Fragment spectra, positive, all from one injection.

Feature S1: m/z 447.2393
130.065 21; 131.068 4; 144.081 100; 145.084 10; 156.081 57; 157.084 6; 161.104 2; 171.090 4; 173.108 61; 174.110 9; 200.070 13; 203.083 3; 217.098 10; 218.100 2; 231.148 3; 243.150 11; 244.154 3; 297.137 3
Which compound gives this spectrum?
Composition C26H31N4O3+; not identified further. Confidence 0.95. Eluted at 286 s.
Peak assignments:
  200.070: C12H10NO2+
  173.108: C11H13N2+
  156.081: C11H10N+
  144.081: C10H10N+
  130.065: C9H8N+

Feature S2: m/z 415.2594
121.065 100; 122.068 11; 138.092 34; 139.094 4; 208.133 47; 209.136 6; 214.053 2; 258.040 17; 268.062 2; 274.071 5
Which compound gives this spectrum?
Composition C24H35N2O4+; not identified further. Confidence 1.00. Eluted at 236 s.
Possible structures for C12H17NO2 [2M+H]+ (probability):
  C4 0 N-Acyl Tyramine, CCCC(=O)NCCc1ccc(O)cc1 (0.30)
  N-[2-(4-hydroxyphenyl)ethyl]-2-methylpropanamide, CC(C)C(=O)NCCc1ccc(O)cc1 (0.21)
  none of these (0.49)
Peak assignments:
  208.133: C12H18NO2+
  138.092: C8H12NO+
  121.065: C8H9O+

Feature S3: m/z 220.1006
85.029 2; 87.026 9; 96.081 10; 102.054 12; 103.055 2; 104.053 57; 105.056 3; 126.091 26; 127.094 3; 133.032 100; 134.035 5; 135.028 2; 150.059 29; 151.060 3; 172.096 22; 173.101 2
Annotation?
[M+H]+, C9H17NO3S, CCCC(=O)NC(CCSC)C(=O)O, Met-C4:0 [level 2]. Eluted at 216 s.
Peak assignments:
  172.096: C8H14NO3+ loss of CH4S
  150.059: C5H12NO2S+ (*NC(CCSC)C(=O)O)
  133.032: C5H9O2S+ (*C(CCSC)C(=O)O)
  126.091: C7H12NO+ loss of C2H6O2S
  104.053: C4H10NS+
  103.055: C8H7+
  102.054: C4H8NO2+
  96.081: C6H10N+
  87.026: C4H7S+
  85.029: C4H5O2+

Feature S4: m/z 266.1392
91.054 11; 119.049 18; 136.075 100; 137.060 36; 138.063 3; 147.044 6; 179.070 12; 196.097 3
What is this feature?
Level 3: related to the [M+H]+ ion of Tyr-C4:0, CCCC(=O)NC(Cc1ccc(O)cc1)C(=O)O, with +CH2 (+14.0157 Da). So [M+H]+ of C14H19NO4. Most simply one more CH2 (methylated form or homolog), position undetermined. Eluted at 251 s.
Peak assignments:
  196.097: C10H14NO3+ loss of C4H6O
  179.070: C10H11O3+ loss of C4H9NO
  147.044: C9H7O2+
  137.060: C8H9O2+
  136.075: C8H10NO+
  119.049: C8H7O+
  91.054: C7H7+

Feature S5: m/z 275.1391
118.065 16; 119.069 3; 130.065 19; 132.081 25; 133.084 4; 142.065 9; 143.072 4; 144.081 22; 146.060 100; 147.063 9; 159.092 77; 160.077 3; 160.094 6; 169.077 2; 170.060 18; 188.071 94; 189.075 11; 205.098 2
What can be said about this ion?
Likely formula C15H18N2O3 ([M+H]+, ion C15H19N2O3+). Likely class: Carboxylic acids and derivatives. Confidence 1.00. Eluted at 274 s.
Possible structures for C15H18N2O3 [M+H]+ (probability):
  C4:0 N-Acyl Tryptophan, CCCC(=O)NC(Cc1c[nH]c2ccccc12)C(=O)O (in silico) (0.07)
  3-(1H-indol-3-yl)-2-(2-methylpropanamido)propanoic acid, CC(C)C(=O)NC(Cc1c[nH]c2ccccc12)C(=O)O (0.05)
  none of these (0.88)
Peak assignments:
  188.071: C11H10NO2+ loss of C4H9NO
  170.060: C11H8NO+
  159.092: C10H11N2+
  146.060: C9H8NO+
  144.081: C10H10N+
  142.065: C10H8N+
  132.081: C9H10N+
  130.065: C9H8N+
  118.065: C8H8N+

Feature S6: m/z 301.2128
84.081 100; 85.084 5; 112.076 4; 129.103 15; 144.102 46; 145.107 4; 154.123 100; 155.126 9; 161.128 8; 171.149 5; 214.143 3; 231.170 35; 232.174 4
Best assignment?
Likely formula C15H28N2O4 ([M+H]+, ion C15H29N2O4+). Likely class: Carboxylic acids and derivatives. Confidence 0.95. Eluted at 252 s.
Peak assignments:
  231.170: C11H23N2O3+ loss of C4H6O
  171.149: C9H19N2O+
  161.128: C7H17N2O2+
  154.123: C9H16NO+
  144.102: C7H14NO2+
  129.103: C6H13N2O+
  112.076: C6H10NO+
  84.081: C5H10N+

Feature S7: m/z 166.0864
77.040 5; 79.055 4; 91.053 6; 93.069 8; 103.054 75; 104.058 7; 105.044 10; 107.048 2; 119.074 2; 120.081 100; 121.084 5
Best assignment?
Phenylalanine, C9H11NO2, [M+H]+, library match (level 2). SMILES NC(Cc1ccccc1)C(=O)O. Compound class: Carboxylic acids and derivatives. Eluted at 269 s.
Peak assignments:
  120.081: C8H10N+ phenylalanine immonium
  103.054: C8H7+ loss of CH5NO2
  93.069: C7H9+ (*Cc1ccccc1)
  91.053: C7H7+ benzyl/tropylium
  79.055: C6H7+ (*c1ccccc1)

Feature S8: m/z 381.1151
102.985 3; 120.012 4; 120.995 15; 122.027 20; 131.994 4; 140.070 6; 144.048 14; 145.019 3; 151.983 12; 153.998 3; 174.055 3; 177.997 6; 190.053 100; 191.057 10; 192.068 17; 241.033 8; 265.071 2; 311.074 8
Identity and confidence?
Likely formula C14H24N2O6S2 ([M+H]+, ion C14H25N2O6S2+). Likely class: Carboxylic acids and derivatives. Confidence 0.99. Eluted at 238 s.
Possible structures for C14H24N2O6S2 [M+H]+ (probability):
  CCCC(=O)NC(CSSCC(NC(=O)CCC)C(=O)O)C(=O)O (0.48)
  CC(C)C(=O)NC(CSSCC(NC(=O)C(C)C)C(=O)O)C(=O)O (0.15)
  CCCC(=O)N(C(=O)CCC)C(CSSCC(N)C(=O)O)C(=O)O (0.06)
  none of these (0.31)
Peak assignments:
  311.074: C10H19N2O5S2+ loss of C4H6O
  190.053: C7H12NO3S+
  151.983: C3H6NO2S2+
  144.048: C6H10NOS+
  140.070: C7H10NO2+
  122.027: C3H8NO2S+
  120.995: C3H5O3S+
  120.012: C3H6NO2S+

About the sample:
Mass spectrometer: maXis
Sample metadata: method: LC-MS/MS positive mode, maXis Q-ToF; material: synthetic N-acyl amide mixture from C4:0 fatty acid; run type: standard
Study: Synthetic mixtures of acyl amides
